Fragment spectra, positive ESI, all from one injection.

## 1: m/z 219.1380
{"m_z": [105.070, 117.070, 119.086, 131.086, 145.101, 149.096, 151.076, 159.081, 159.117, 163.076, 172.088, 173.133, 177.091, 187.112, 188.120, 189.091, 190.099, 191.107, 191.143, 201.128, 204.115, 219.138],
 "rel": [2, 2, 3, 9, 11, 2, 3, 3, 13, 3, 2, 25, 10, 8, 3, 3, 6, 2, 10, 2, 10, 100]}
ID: Ion formula C14H19O2+; adduct and structure open. It comes off at 573 s.
Assigned peaks: 219.138 C14H19O2+ precursor; 204.115 C13H16O2+•; 201.128 C14H17O+; 191.143 C13H19O+; 191.107 C12H15O2+; 190.099 C12H14O2+•; 189.091 C12H13O2+; 188.120 C13H16O+•; 187.112 C13H15O+; 177.091 C11H13O2+; 173.133 C13H17+; 163.076 C10H11O2+; 159.117 C12H15+; 159.081 C11H11O+; 151.076 C9H11O2+; 149.096 C10H13O+; 131.086 C10H11+; 119.086 C9H11+; 117.070 C9H9+; 105.070 C8H9+

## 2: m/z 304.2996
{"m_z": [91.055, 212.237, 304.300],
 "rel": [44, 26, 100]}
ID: [M]+ of C21H38N: Benzododecinium, CCCCCCCCCCCC[N+](C)(C)Cc1ccccc1, or an isomer much like it. Likely class: Benzene and substituted derivatives. It comes off at 604 s.
Chance of each structure for C21H38N [M]+: 97% Benzododecinium, CCCCCCCCCCCC[N+](C)(C)Cc1ccccc1; 3% none of these
Assigned peaks: 304.300 C21H38N+ precursor; 212.237 C14H30N+; 91.055 C7H7+

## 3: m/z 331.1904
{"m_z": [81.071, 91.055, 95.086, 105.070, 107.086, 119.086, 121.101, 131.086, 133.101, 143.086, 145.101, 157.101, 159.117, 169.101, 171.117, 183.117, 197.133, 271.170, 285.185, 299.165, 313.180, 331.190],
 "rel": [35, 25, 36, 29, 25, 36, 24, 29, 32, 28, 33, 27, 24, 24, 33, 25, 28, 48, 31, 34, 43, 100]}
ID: Ion formula C20H27O4+; adduct and structure open. It comes off at 584 s.
Assigned peaks: 331.190 C20H27O4+ precursor; 299.165 C19H23O3+; 285.185 C19H25O2+; 271.170 C18H23O2+; 197.133 C15H17+; 171.117 C13H15+; 169.101 C13H13+; 159.117 C12H15+; 157.101 C12H13+; 143.086 C11H11+; 131.086 C10H11+; 121.101 C9H13+; 119.086 C9H11+; 107.086 C8H11+; 105.070 C8H9+; 95.086 C7H11+; 91.055 C7H7+; 81.071 C6H9+

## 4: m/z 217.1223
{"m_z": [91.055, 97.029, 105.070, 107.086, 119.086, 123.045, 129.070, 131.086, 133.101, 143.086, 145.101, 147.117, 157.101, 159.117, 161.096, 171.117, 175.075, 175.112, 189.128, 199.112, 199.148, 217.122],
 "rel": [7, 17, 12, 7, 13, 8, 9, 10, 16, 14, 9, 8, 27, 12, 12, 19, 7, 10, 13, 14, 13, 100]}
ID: Ion formula C14H17O2+; adduct and structure open. It comes off at 586 s.
Assigned peaks: 217.122 C14H17O2+ precursor; 199.112 C14H15O+; 189.128 C13H17O+; 175.112 C12H15O+; 175.075 C11H11O2+; 171.117 C13H15+; 161.096 C11H13O+; 159.117 C12H15+; 157.101 C12H13+; 147.117 C11H15+; 143.086 C11H11+; 131.086 C10H11+; 129.070 C10H9+; 123.045 C7H7O2+; 119.086 C9H11+; 107.086 C8H11+; 105.070 C8H9+; 97.029 C5H5O2+; 91.055 C7H7+

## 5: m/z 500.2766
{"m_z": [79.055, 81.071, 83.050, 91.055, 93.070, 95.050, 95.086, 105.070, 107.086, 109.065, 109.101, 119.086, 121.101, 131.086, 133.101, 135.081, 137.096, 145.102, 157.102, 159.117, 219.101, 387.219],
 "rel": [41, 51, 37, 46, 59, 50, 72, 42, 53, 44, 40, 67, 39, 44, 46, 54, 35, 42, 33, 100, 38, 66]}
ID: [M+H]+ of LPE 20:5, C25H42NO7P (rule-based lipid annotation). It comes off at 581 s.
Assigned peaks: 159.117 C12H15+; 157.102 C12H13+; 137.096 C9H13O+; 135.081 C9H11O+; 131.086 C10H11+; 121.101 C9H13+; 119.086 C9H11+; 109.101 C8H13+; 109.065 C7H9O+; 107.086 C8H11+; 105.070 C8H9+; 95.086 C7H11+; 95.050 C6H7O+; 93.070 C7H9+; 91.055 C7H7+; 83.050 C5H7O+; 81.071 C6H9+; 79.055 C6H7+

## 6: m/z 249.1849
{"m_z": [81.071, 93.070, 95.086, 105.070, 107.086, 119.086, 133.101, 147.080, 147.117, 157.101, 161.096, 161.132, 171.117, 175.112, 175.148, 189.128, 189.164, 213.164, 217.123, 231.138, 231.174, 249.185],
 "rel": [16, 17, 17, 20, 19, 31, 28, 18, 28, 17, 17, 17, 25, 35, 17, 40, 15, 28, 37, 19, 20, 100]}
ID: Ion formula C16H25O2+; adduct and structure open. It comes off at 594 s.
Assigned peaks: 249.185 C16H25O2+ precursor; 213.164 C16H21+; 189.128 C13H17O+; 175.148 C13H19+; 175.112 C12H15O+; 171.117 C13H15+; 161.132 C12H17+; 161.096 C11H13O+; 147.117 C11H15+; 147.080 C10H11O+; 119.086 C9H11+; 107.086 C8H11+; 105.070 C8H9+; 95.086 C7H11+; 93.070 C7H9+; 81.071 C6H9+

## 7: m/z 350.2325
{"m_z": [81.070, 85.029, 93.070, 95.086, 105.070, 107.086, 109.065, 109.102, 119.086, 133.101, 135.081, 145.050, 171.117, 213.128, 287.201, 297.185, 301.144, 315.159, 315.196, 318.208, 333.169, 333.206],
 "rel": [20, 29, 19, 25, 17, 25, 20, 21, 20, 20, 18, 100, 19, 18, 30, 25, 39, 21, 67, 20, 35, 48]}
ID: C20H32NO4+; most likely C20H28O4 as [M+NH4]+. No structure assigned. It comes off at 569 s.
Assigned peaks: 333.206 C20H29O4+; 318.208 C19H28NO3+; 315.196 C20H27O3+; 287.201 C19H27O2+; 171.117 C13H15+; 145.050 C6H9O4+; 135.081 C9H11O+; 119.086 C9H11+; 109.102 C8H13+; 109.065 C7H9O+; 107.086 C8H11+; 105.070 C8H9+; 95.086 C7H11+; 93.070 C7H9+; 85.029 C4H5O2+; 81.070 C6H9+

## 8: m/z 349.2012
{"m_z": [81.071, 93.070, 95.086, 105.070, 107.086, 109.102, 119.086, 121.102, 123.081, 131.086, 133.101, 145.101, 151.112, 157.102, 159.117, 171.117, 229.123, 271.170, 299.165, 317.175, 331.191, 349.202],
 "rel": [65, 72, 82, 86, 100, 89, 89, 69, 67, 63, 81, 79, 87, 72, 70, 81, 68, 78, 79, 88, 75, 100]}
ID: C20H29O5+; most likely C20H28O5 as [M+H]+. No structure assigned. It comes off at 574 s.
Assigned peaks: 349.202 C20H29O5+ precursor; 299.165 C19H23O3+; 271.170 C18H23O2+; 229.123 C15H17O2+; 171.117 C13H15+; 159.117 C12H15+; 157.102 C12H13+; 151.112 C10H15O+; 131.086 C10H11+; 123.081 C8H11O+; 121.102 C9H13+; 119.086 C9H11+; 109.102 C8H13+; 107.086 C8H11+; 105.070 C8H9+; 95.086 C7H11+; 93.070 C7H9+; 81.071 C6H9+

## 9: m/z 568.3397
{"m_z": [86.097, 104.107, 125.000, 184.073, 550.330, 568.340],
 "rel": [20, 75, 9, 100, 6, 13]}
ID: LPC 22:6, C30H50NO7P, [M+H]+; lysophosphatidylcholine by its class-specific fragments. It comes off at 602 s.
Assigned peaks: 568.340 C30H51NO7P+ precursor; 550.330 C30H49NO6P+; 184.073 C5H15NO4P+; 125.000 C2H6O4P+; 104.107 C5H14NO+; 86.097 C5H12N+

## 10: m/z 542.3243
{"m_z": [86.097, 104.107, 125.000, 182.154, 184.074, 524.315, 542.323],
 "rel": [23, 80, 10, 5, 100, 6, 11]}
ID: lysophosphatidylcholine; LPC 20:5; C28H48NO7P; [M+H]+. It comes off at 588 s.
Assigned peaks: 542.323 C28H49NO7P+ precursor; 524.315 C28H47NO6P+; 184.074 C5H15NO4P+; 182.154 C11H20NO+; 125.000 C2H6O4P+; 104.107 C5H14NO+; 86.097 C5H12N+

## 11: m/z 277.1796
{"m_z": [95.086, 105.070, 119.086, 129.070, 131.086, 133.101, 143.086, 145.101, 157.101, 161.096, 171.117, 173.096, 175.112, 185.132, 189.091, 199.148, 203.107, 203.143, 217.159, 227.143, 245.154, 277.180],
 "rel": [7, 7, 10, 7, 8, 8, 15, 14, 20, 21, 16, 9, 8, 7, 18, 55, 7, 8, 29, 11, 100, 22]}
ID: Ion formula C17H25O3+; adduct and structure open. It comes off at 607 s.
Assigned peaks: 277.180 C17H25O3+ precursor; 245.154 C16H21O2+; 227.143 C16H19O+; 217.159 C15H21O+; 203.143 C14H19O+; 203.107 C13H15O2+; 199.148 C15H19+; 189.091 C12H13O2+; 185.132 C14H17+; 175.112 C12H15O+; 173.096 C12H13O+; 171.117 C13H15+; 161.096 C11H13O+; 157.101 C12H13+; 143.086 C11H11+; 131.086 C10H11+; 129.070 C10H9+; 119.086 C9H11+; 105.070 C8H9+; 95.086 C7H11+

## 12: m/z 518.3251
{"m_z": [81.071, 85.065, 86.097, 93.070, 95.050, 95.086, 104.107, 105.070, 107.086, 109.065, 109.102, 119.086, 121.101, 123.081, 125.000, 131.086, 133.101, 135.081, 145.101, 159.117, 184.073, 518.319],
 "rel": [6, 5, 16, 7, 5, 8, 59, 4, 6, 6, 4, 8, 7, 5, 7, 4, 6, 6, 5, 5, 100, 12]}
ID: [M+H]+ of LPC 18:3, C26H48NO7P (rule-based lipid annotation). It comes off at 586 s.
Assigned peaks: 184.073 C5H15NO4P+; 159.117 C12H15+; 135.081 C9H11O+; 131.086 C10H11+; 125.000 C2H6O4P+; 123.081 C8H11O+; 121.101 C9H13+; 119.086 C9H11+; 109.102 C8H13+; 109.065 C7H9O+; 107.086 C8H11+; 105.070 C8H9+; 104.107 C5H14NO+; 95.086 C7H11+; 95.050 C6H7O+; 93.070 C7H9+; 86.097 C5H12N+; 85.065 C5H9O+; 81.071 C6H9+

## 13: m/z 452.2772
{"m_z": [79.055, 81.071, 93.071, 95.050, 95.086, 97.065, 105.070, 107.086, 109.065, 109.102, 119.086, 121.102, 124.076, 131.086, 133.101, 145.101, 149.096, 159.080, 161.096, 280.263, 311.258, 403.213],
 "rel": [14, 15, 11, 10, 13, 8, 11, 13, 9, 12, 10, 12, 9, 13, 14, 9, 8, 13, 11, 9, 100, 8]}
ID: lysophosphatidylethanolamine; LPE 16:1; C21H42NO7P; [M+H]+. It comes off at 589 s.
Assigned peaks: 159.080 C11H11O+; 149.096 C10H13O+; 131.086 C10H11+; 124.076 C7H10NO+; 121.102 C9H13+; 119.086 C9H11+; 109.102 C8H13+; 109.065 C7H9O+; 107.086 C8H11+; 105.070 C8H9+; 97.065 C6H9O+; 95.086 C7H11+; 95.050 C6H7O+; 93.071 C7H9+; 81.071 C6H9+; 79.055 C6H7+

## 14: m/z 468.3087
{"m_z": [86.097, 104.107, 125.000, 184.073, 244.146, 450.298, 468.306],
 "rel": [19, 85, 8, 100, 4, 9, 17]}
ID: Lipid: LPC 14:0 (C22H46NO7P, [M+H]+). It comes off at 583 s.
Assigned peaks: 468.306 C22H47NO7P+ precursor; 184.073 C5H15NO4P+; 125.000 C2H6O4P+; 104.107 C5H14NO+; 86.097 C5H12N+

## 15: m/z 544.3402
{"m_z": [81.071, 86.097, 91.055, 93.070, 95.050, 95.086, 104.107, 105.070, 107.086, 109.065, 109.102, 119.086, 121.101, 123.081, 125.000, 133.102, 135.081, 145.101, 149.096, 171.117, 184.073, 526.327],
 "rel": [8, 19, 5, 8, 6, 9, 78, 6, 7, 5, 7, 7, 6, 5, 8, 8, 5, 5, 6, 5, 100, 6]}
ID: LPC 20:4, C28H50NO7P, [M+H]+; lysophosphatidylcholine by its class-specific fragments. It comes off at 602 s.
Assigned peaks: 184.073 C5H15NO4P+; 171.117 C13H15+; 149.096 C10H13O+; 135.081 C9H11O+; 125.000 C2H6O4P+; 123.081 C8H11O+; 121.101 C9H13+; 119.086 C9H11+; 109.102 C8H13+; 109.065 C7H9O+; 107.086 C8H11+; 105.070 C8H9+; 104.107 C5H14NO+; 95.086 C7H11+; 95.050 C6H7O+; 93.070 C7H9+; 91.055 C7H7+; 86.097 C5H12N+; 81.071 C6H9+

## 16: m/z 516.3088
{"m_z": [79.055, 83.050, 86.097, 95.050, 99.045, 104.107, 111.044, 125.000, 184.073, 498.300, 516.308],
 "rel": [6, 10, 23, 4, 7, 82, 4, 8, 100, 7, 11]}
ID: lysophosphatidylcholine; LPC 18:4; C26H46NO7P; [M+H]+. It comes off at 572 s.
Assigned peaks: 516.308 C26H47NO7P+ precursor; 498.300 C26H45NO6P+; 184.073 C5H15NO4P+; 125.000 C2H6O4P+; 111.044 C6H7O2+; 104.107 C5H14NO+; 99.045 C5H7O2+; 95.050 C6H7O+; 86.097 C5H12N+; 83.050 C5H7O+; 79.055 C6H7+

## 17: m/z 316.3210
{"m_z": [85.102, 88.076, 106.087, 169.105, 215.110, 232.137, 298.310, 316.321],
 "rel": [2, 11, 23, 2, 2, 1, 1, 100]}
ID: Ion formula C19H42NO2+; adduct and structure open. It comes off at 592 s.
Assigned peaks: 316.321 C19H42NO2+ precursor; 85.102 C6H13+

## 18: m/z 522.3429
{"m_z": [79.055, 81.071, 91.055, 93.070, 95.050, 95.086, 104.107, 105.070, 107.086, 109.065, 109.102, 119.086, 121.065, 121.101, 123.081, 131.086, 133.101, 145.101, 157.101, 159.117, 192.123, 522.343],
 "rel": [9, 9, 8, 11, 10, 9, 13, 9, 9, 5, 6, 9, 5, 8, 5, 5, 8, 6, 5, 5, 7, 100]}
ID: Ion formula C29H48NO7+; adduct and structure open. It comes off at 587 s.
Assigned peaks: 522.343 C29H48NO7+ precursor; 192.123 C8H18NO4+; 159.117 C12H15+; 157.101 C12H13+; 131.086 C10H11+; 123.081 C8H11O+; 121.101 C9H13+; 121.065 C8H9O+; 119.086 C9H11+; 109.102 C8H13+; 109.065 C7H9O+; 107.086 C8H11+; 105.070 C8H9+; 104.107 C5H14NO+; 95.086 C7H11+; 95.050 C6H7O+; 93.070 C7H9+; 91.055 C7H7+; 81.071 C6H9+; 79.055 C6H7+

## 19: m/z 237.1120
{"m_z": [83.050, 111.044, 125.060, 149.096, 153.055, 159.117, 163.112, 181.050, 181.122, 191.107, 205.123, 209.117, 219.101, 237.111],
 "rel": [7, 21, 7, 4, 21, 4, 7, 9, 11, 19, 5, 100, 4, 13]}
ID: Ion formula C13H17O4+; adduct and structure open. It comes off at 605 s.
Chance of each structure for C13H16O4 [M+H]+: 11% CC1(C)CC(=O)C2=C(C1)OC1OC(=O)CC21C; 6% CC1(C)CC(=O)C2=C(C1)OC1(CCC(=O)O1)C2; 83% none of these
Assigned peaks: 237.111 C13H17O4+ precursor; 209.117 C12H17O3+; 191.107 C12H15O2+; 181.122 C11H17O2+; 181.050 C9H9O4+; 163.112 C11H15O+; 159.117 C12H15+; 153.055 C8H9O3+; 149.096 C10H13O+; 125.060 C7H9O2+; 111.044 C6H7O2+; 83.050 C5H7O+

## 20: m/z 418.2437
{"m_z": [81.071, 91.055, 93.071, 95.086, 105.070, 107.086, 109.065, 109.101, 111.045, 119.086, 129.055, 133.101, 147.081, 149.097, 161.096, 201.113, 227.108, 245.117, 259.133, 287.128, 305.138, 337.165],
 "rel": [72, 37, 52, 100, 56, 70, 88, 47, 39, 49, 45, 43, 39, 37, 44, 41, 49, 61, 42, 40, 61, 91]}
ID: Ion formula C20H36NO8+; adduct and structure open. It comes off at 572 s.
Assigned peaks: 337.165 C18H25O6+; 287.128 C17H19O4+; 227.108 C15H15O2+; 201.113 C10H17O4+; 161.096 C11H13O+; 149.097 C10H13O+; 147.081 C10H11O+; 129.055 C6H9O3+; 119.086 C9H11+; 111.045 C6H7O2+; 109.101 C8H13+; 109.065 C7H9O+; 107.086 C8H11+; 105.070 C8H9+; 95.086 C7H11+; 93.071 C7H9+; 91.055 C7H7+; 81.071 C6H9+

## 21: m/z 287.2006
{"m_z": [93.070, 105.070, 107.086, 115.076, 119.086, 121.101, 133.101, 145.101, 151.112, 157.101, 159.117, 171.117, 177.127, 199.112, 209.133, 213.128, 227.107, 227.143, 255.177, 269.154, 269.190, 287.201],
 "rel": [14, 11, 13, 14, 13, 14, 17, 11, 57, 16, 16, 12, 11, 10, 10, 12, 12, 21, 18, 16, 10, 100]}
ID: Ion formula C19H27O2+; adduct and structure open. It comes off at 589 s.
Assigned peaks: 287.201 C19H27O2+ precursor; 227.143 C16H19O+; 213.128 C15H17O+; 209.133 C16H17+; 199.112 C14H15O+; 177.127 C12H17O+; 171.117 C13H15+; 159.117 C12H15+; 157.101 C12H13+; 151.112 C10H15O+; 121.101 C9H13+; 119.086 C9H11+; 115.076 C6H11O2+; 107.086 C8H11+; 105.070 C8H9+; 93.070 C7H9+

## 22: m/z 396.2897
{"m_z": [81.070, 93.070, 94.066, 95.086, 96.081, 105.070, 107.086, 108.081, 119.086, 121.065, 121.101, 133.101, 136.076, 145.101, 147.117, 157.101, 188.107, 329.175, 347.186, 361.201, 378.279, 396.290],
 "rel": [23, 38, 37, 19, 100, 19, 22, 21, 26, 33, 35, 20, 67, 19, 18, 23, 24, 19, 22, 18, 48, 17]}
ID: Ion formula C26H38NO2+; adduct and structure open. It comes off at 586 s.
Assigned peaks: 396.290 C26H38NO2+ precursor; 188.107 C12H14NO+; 157.101 C12H13+; 147.117 C11H15+; 136.076 C8H10NO+; 121.101 C9H13+; 121.065 C8H9O+; 119.086 C9H11+; 108.081 C7H10N+; 107.086 C8H11+; 105.070 C8H9+; 96.081 C6H10N+; 95.086 C7H11+; 94.066 C6H8N+; 93.070 C7H9+; 81.070 C6H9+

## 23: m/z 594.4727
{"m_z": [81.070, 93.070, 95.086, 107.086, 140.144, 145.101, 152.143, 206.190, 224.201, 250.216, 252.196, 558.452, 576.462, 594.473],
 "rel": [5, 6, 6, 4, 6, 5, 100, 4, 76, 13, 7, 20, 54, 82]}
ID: Ion formula C35H64NO6+; adduct and structure open. It comes off at 585 s.
Assigned peaks: 594.473 C35H64NO6+ precursor; 224.201 C14H26NO+; 152.143 C10H18N+; 140.144 C9H18N+; 107.086 C8H11+; 95.086 C7H11+; 93.070 C7H9+; 81.070 C6H9+

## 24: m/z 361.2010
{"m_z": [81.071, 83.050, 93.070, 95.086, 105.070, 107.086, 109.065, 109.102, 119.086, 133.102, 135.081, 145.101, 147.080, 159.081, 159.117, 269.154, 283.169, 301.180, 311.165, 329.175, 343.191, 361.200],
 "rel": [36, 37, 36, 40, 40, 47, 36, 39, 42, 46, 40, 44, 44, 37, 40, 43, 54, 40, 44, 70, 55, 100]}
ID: Ion formula C21H29O5+; adduct and structure open. It comes off at 571 s.
Assigned peaks: 361.200 C21H29O5+ precursor; 329.175 C20H25O4+; 311.165 C20H23O3+; 301.180 C19H25O3+; 269.154 C18H21O2+; 159.117 C12H15+; 159.081 C11H11O+; 147.080 C10H11O+; 135.081 C9H11O+; 119.086 C9H11+; 109.102 C8H13+; 109.065 C7H9O+; 107.086 C8H11+; 105.070 C8H9+; 95.086 C7H11+; 93.070 C7H9+; 83.050 C5H7O+; 81.071 C6H9+

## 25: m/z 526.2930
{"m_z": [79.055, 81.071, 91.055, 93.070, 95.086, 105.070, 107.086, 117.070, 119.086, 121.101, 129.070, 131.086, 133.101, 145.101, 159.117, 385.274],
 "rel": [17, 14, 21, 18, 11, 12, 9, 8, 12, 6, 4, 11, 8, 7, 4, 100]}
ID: lysophosphatidylethanolamine; LPE 22:6; C27H44NO7P; [M+H]+. It comes off at 594 s.
Assigned peaks: 159.117 C12H15+; 131.086 C10H11+; 129.070 C10H9+; 121.101 C9H13+; 119.086 C9H11+; 117.070 C9H9+; 107.086 C8H11+; 105.070 C8H9+; 95.086 C7H11+; 93.070 C7H9+; 91.055 C7H7+; 81.071 C6H9+; 79.055 C6H7+

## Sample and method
Source given for the study: environmental samples
MS platform: Q Exactive
Study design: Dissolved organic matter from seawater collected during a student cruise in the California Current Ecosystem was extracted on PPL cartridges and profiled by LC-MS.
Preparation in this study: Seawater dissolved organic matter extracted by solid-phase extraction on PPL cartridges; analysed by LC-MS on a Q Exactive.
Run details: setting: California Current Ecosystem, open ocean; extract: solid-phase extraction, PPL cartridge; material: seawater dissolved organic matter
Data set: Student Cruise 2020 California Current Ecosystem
Tags: DOM, Ocean, CCE
